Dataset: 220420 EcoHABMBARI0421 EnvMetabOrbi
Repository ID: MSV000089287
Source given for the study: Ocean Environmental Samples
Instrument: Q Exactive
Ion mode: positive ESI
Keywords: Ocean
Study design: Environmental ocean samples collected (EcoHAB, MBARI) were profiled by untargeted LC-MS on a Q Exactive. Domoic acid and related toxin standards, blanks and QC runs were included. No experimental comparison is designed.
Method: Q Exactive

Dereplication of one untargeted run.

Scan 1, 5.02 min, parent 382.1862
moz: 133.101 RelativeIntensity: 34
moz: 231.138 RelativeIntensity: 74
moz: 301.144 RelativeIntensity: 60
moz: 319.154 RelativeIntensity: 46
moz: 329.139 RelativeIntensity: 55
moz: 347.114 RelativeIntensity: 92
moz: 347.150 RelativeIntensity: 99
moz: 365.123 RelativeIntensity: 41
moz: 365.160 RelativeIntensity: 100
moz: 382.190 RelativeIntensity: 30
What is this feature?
Ion C19H28NO7+, likely [M+NH4]+ of C19H24O7; structure open. (p = 0.98).
Peak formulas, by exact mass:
- 382.190 C19H28NO7+ precursor
- 365.160 C19H25O7+ (loss of NH3)
- 347.150 C19H23O6+ (loss of H2O + NH3)
- 329.139 C19H21O5+ (loss of 2 H2O + NH3)
- 319.154 C18H23O5+ (loss of CH5NO2)
- 301.144 C18H21O4+ (loss of CH7NO3)
- 231.138 C15H19O2+
- 133.101 C10H13+

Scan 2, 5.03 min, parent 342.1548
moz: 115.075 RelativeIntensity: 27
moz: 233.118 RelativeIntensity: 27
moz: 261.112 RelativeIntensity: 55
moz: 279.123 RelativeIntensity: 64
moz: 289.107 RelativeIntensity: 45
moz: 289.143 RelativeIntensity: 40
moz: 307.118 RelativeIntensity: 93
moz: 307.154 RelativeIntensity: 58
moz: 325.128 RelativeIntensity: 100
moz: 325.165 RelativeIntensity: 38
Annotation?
Ion C16H24NO7+, likely [M+NH4]+ of C16H20O7; structure open. (p = 0.96).
Peak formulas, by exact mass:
- 325.128 C16H21O7+ (loss of NH3)
- 307.118 C16H19O6+ (loss of H2O + NH3)
- 289.107 C16H17O5+ (loss of 2 H2O + NH3)
- 279.123 C15H19O5+ (loss of CH5NO2)
- 261.112 C15H17O4+ (loss of CH7NO3)
- 233.118 C14H17O3+
- 115.075 C6H11O2+

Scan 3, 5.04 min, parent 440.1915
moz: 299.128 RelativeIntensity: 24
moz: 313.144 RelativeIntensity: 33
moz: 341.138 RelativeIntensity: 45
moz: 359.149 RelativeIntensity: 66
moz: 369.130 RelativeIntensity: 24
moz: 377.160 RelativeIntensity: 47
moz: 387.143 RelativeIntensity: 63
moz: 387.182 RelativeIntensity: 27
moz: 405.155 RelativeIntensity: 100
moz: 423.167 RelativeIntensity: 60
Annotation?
Ion C21H30NO9+, likely [M+NH4]+ of C21H26O9; structure open. (p = 0.98).
Peak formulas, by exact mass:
- 405.155 C21H25O8+ (loss of H2O + NH3)
- 387.143 C21H23O7+ (loss of 2 H2O + NH3)
- 377.160 C20H25O7+ (loss of CH5NO2)
- 359.149 C20H23O6+ (loss of CH7NO3)
- 341.138 C20H21O5+ (loss of CH9NO4)
- 313.144 C19H21O4+
- 299.128 C18H19O4+
